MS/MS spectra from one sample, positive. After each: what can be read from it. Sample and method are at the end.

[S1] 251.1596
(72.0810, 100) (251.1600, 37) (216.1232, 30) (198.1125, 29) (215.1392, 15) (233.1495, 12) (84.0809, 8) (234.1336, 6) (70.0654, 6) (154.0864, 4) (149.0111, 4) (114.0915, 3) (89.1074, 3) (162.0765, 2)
C10H23N2O5+; most likely C10H22N2O5 as [M+H]+. No structure assigned. Elutes at 50 s.
Structure candidates for C10H22N2O5 [M+H]+, most likely first: NCCCCNCC(=O)C(O)C(O)C(O)CO (in silico) 0.05; NCCCCNC1C(O)OC(CO)C(O)C1O (in silico) 0.04; NCCCCNCC1(O)OC(CO)C(O)C1O (in silico) 0.04; NCCCCNC(C=O)C(O)C(O)C(O)CO (in silico) 0.03; not listed 0.84
Assigned peaks: 70.0654: C4H8N+; 72.0810: C4H10N+; 84.0809: C5H10N+; 198.1125: C10H16NO3+; 215.1392: C10H19N2O3+; 216.1232: C10H18NO4+; 233.1495: C10H21N2O4+; 234.1336: C10H20NO5+; 251.1600: precursor

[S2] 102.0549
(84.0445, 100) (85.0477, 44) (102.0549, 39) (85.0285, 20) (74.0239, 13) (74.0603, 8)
Ion formula C4H8NO2+; adduct and structure open. May be an in-source fragment. Elutes at 65 s.
Assigned peaks: 74.0239: C2H4NO2+; 74.0603: C3H8NO+; 84.0445: C4H6NO+; 85.0285: C4H5O2+; 102.0549: precursor

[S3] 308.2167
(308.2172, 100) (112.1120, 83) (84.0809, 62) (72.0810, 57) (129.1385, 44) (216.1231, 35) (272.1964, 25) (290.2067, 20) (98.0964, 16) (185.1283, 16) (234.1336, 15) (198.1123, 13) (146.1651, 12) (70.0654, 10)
C13H30N3O5+; most likely C13H29N3O5 as [M+H]+. No structure assigned. Elutes at 52 s.
Assigned peaks: 70.0654: C4H8N+; 72.0810: C4H10N+; 84.0809: C5H10N+; 98.0964: C6H12N+; 112.1120: C7H14N+; 129.1385: C7H17N2+; 146.1651: C7H20N3+; 198.1123: C10H16NO3+; 216.1231: C10H18NO4+; 234.1336: C10H20NO5+; 272.1964: C13H26N3O3+; 290.2067: C13H28N3O4+; 308.2172: precursor

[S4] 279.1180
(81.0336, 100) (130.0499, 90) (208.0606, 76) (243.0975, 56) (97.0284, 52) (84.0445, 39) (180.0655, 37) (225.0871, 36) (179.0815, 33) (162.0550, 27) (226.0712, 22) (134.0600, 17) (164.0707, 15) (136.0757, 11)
C10H19N2O7+; most likely C10H18N2O7 as [M+H]+. No structure assigned. Elutes at 68 s.
Assigned peaks: 81.0336: C5H5O+; 84.0445: C4H6NO+; 97.0284: C5H5O2+; 130.0499: C5H8NO3+; 134.0600: C8H8NO+; 136.0757: C8H10NO+; 162.0550: C9H8NO2+; 164.0707: C9H10NO2+; 179.0815: C9H11N2O2+; 180.0655: C9H10NO3+; 208.0606: C10H10NO4+; 225.0871: C10H13N2O4+; 226.0712: C10H12NO5+; 243.0975: C10H15N2O5+

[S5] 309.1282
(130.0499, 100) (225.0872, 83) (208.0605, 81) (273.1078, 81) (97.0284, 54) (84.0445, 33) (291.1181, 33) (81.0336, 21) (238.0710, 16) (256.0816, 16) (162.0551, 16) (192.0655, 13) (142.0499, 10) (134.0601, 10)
C11H21N2O8+; most likely C11H20N2O8 as [M+H]+. No structure assigned. Elutes at 67 s.
Structure candidates for C11H20N2O8 [M+H]+, most likely first: NC(=O)CCC(NCC(=O)C(O)C(O)C(O)CO)C(=O)O 0.45; NC(=O)CCC(NC(C=O)C(O)C(O)C(O)CO)C(=O)O (in silico) 0.03; not listed 0.52
Assigned peaks: 81.0336: C5H5O+; 84.0445: C4H6NO+; 97.0284: C5H5O2+; 130.0499: C5H8NO3+; 134.0601: C8H8NO+; 142.0499: C6H8NO3+; 162.0551: C9H8NO2+; 192.0655: C10H10NO3+; 208.0605: C10H10NO4+; 225.0872: C10H13N2O4+; 238.0710: C11H12NO5+; 256.0816: C11H14NO6+; 273.1078: C11H17N2O6+; 291.1181: C11H19N2O7+

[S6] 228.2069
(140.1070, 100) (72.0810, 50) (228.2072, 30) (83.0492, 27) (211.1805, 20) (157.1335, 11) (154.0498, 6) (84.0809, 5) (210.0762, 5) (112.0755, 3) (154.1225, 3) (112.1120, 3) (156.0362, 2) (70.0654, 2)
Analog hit: a known compound | CCCC(=O)NCCCCNCCCN | [M+H]+ | delta +12.0000 | +C. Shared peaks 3, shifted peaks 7. Formula C12H25N3O, [M+H]+. The scaffold is a hypothesis. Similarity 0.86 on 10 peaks. Elutes at 74 s.
Assigned peaks: 70.0654: C4H8N+; 72.0810: C4H10N+; 83.0492: C5H7O+; 84.0809: C5H10N+; 112.0755: C6H10NO+; 112.1120: C7H14N+; 140.1070: C8H14NO+; 154.1225: C9H16NO+; 157.1335: C8H17N2O+; 211.1805: C12H23N2O+; 228.2072: precursor

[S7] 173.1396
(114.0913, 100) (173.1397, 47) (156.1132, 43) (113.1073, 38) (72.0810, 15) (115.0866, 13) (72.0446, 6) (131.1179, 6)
Level 2: Acetylagmatine | C7H16N4O | [M+H]+ | CC(=O)NCCCCN=C(N)N. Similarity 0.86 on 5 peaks. Elutes at 74 s.
Assigned peaks: 113.1073: C6H13N2+; 114.0913: C6H12NO+ from *CCCCNC(C)=O; 115.0866: C5H11N2O+; 131.1179: C6H15N2O+; 156.1132: C7H14N3O+; 173.1397: precursor

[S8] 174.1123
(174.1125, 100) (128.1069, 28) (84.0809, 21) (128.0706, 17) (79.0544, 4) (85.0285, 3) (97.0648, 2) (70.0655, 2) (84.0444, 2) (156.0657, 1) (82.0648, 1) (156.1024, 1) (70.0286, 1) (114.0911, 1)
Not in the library, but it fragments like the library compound (CC(O)CNC(C)C(=O)O) offset by +26.0157 = +C2H2. (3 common, 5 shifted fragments) Formula C8H15NO3, [M+H]+. The scaffold is a hypothesis. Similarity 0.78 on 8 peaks. Elutes at 67 s.
Assigned peaks: 70.0655: C4H8N+; 84.0444: C4H6NO+; 84.0809: C5H10N+; 114.0911: C6H12NO+; 128.0706: C6H10NO2+; 128.1069: C7H14NO+; 156.1024: C8H14NO2+; 174.1125: precursor

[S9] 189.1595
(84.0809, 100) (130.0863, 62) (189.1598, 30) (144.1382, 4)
Ion formula C9H21N2O2+; adduct and structure open. Elutes at 57 s.
Assigned peaks: 84.0809: C5H10N+; 130.0863: C6H12NO2+; 189.1598: precursor

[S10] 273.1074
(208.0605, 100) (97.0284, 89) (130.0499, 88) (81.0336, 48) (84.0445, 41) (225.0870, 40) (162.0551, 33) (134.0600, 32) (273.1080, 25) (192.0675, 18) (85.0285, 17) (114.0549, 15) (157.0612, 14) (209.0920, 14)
Ion formula C11H17N2O6+; adduct and structure open. Class: Carboxylic acids and derivatives. Elutes at 68 s.
Assigned peaks: 81.0336: C5H5O+; 84.0445: C4H6NO+; 85.0285: C4H5O2+; 97.0284: C5H5O2+; 114.0549: C5H8NO2+; 130.0499: C5H8NO3+; 134.0600: C8H8NO+; 157.0612: C6H9N2O3+; 162.0551: C9H8NO2+; 208.0605: C10H10NO4+; 209.0920: C10H13N2O3+; 225.0870: C10H13N2O4+; 273.1080: precursor

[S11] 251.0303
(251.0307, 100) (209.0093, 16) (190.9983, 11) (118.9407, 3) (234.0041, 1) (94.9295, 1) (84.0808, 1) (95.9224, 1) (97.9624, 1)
Best formula C11H10N2OS2 as [M+H]+; not identified further. Elutes at 60 s.
Assigned peaks: 190.9983: C10H7S2+; 209.0093: C10H9OS2+; 234.0041: C11H8NOS2+; 251.0307: precursor

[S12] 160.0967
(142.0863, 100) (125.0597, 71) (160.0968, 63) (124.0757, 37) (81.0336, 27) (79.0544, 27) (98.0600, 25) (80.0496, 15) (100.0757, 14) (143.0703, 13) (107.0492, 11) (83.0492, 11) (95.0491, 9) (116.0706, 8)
Ion formula C7H14NO3+; adduct and structure open. Elutes at 61 s.
Assigned peaks: 79.0544: C6H7+; 80.0496: C5H6N+; 81.0336: C5H5O+; 83.0492: C5H7O+; 95.0491: C6H7O+; 98.0600: C5H8NO+; 100.0757: C5H10NO+; 107.0492: C7H7O+; 116.0706: C5H10NO2+; 124.0757: C7H10NO+; 125.0597: C7H9O2+; 142.0863: C7H12NO2+; 143.0703: C7H11O3+; 160.0968: precursor

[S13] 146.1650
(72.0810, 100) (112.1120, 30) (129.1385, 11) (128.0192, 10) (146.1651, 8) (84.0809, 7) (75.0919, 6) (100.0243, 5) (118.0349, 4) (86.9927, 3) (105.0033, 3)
[M+H]+, C7H19N3, NCCCCNCCCN, spermidine [level 2]. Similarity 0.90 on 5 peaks. Elutes at 52 s.
Assigned peaks: 72.0810: C4H10N+ from *CCCCN; 75.0919: C3H11N2+; 129.1385: C7H17N2+; 146.1651: precursor

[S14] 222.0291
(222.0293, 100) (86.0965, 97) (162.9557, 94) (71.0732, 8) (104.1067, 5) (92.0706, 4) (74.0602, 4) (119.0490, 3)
C5H14NO4P, seen as [M+K]+; assigned to Phosphocholine, C[N+](C)(C)CCOP(=O)([O-])O. Elutes at 66 s.
Structure candidates for C5H14NO4P [M+K]+, most likely first: Phosphocholine, C[N+](C)(C)CCOP(=O)([O-])O 0.92; not listed 0.08
Assigned peaks: 74.0602: C3H8NO+; 86.0965: C5H12N+; 104.1067: C5H14NO+ choline; 162.9557: C2H5KO4P+; 222.0293: precursor

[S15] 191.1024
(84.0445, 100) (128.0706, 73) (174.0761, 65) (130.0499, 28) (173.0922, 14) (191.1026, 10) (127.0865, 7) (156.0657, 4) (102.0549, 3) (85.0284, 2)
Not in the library, but it fragments like a known compound (CC(NC(CCC(N)=O)C(=O)O)C(=O)O) offset by -27.9949 = -CO. 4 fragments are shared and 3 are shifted. Ion C7H15N2O4+, neutral C7H14N2O4. The formula is firmer than the structure. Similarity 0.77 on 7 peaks. Elutes at 68 s.
Assigned peaks: 84.0445: C4H6NO+; 85.0284: C4H5O2+; 102.0549: C4H8NO2+; 127.0865: C6H11N2O+; 128.0706: C6H10NO2+; 130.0499: C5H8NO3+; 156.0657: C7H10NO3+; 173.0922: C7H13N2O3+; 174.0761: C7H12NO4+; 191.1026: precursor

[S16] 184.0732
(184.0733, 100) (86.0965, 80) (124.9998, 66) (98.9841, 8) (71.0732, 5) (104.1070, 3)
C5H15NO4P, seen as [M]+. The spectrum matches Phosphocholine, C[N+](C)(C)CCOP(=O)(O)O (MSI level 2). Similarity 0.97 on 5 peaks. Elutes at 66 s.
Assigned peaks: 86.0965: C5H12N+; 98.9841: H4O4P+; 104.1070: C5H14NO+ choline; 124.9998: C2H6O4P+; 184.0733: precursor

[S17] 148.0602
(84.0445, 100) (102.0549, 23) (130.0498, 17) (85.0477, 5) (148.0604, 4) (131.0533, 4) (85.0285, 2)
[M+H]+ of glutamic acid (C5H9NO4); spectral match. NC(CCC(=O)O)C(=O)O. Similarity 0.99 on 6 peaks. Elutes at 69 s.
Assigned peaks: 84.0445: C4H6NO+; 85.0285: C4H5O2+; 102.0549: C4H8NO2+; 130.0498: C5H8NO3+; 148.0604: precursor

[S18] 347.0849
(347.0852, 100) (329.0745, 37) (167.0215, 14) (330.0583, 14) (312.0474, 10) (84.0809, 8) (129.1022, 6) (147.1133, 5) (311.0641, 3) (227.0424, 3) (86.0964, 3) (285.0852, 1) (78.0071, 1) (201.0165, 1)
C11H20KN2O8+; most likely C11H20N2O8 as [M+K]+. No structure assigned. Another ion of the same compound would help confirm this. Elutes at 67 s.
Assigned peaks: 84.0809: C5H10N+; 86.0964: C5H12N+; 129.1022: C6H13N2O+; 147.1133: C6H15N2O2+; 167.0215: C5H8KN2O2+; 227.0424: C7H12KN2O4+; 311.0641: C11H16KN2O6+; 312.0474: C11H15KNO7+; 329.0745: C11H18KN2O7+; 330.0583: C11H17KNO8+; 347.0852: precursor

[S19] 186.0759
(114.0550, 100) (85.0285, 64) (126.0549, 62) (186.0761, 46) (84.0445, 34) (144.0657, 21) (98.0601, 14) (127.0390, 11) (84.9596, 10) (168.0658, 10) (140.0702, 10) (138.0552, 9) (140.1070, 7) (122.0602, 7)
Ion formula C8H12NO4+; adduct and structure open. Elutes at 45 s.
Assigned peaks: 84.0445: C4H6NO+; 85.0285: C4H5O2+; 98.0601: C5H8NO+; 114.0550: C5H8NO2+; 122.0602: C7H8NO+; 126.0549: C6H8NO2+; 127.0390: C6H7O3+; 138.0552: C7H8NO2+; 140.0702: C7H10NO2+; 144.0657: C6H10NO3+; 168.0658: C8H10NO3+; 186.0761: precursor

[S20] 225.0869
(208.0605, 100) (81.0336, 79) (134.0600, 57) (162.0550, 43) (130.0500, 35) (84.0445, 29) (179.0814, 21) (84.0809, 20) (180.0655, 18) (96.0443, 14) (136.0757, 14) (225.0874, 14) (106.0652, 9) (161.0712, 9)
Ion formula C10H13N2O4+; adduct and structure open. Elutes at 68 s.
Assigned peaks: 81.0336: C5H5O+; 84.0445: C4H6NO+; 84.0809: C5H10N+; 96.0443: C5H6NO+; 106.0652: C7H8N+; 130.0500: C5H8NO3+; 134.0600: C8H8NO+; 136.0757: C8H10NO+; 161.0712: C9H9N2O+; 162.0550: C9H8NO2+; 179.0814: C9H11N2O2+; 180.0655: C9H10NO3+; 208.0605: C10H10NO4+; 225.0874: precursor

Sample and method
Organism: Solanum lycopersicum
Mass spectrometer: Q Exactive
Material: Seedling
Extract: methanol-water (1:1)
Time: 48h
Method: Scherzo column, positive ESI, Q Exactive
Project: Tomato Endophyte Positive Mode
Keywords: Tomato, Endophyte
Repository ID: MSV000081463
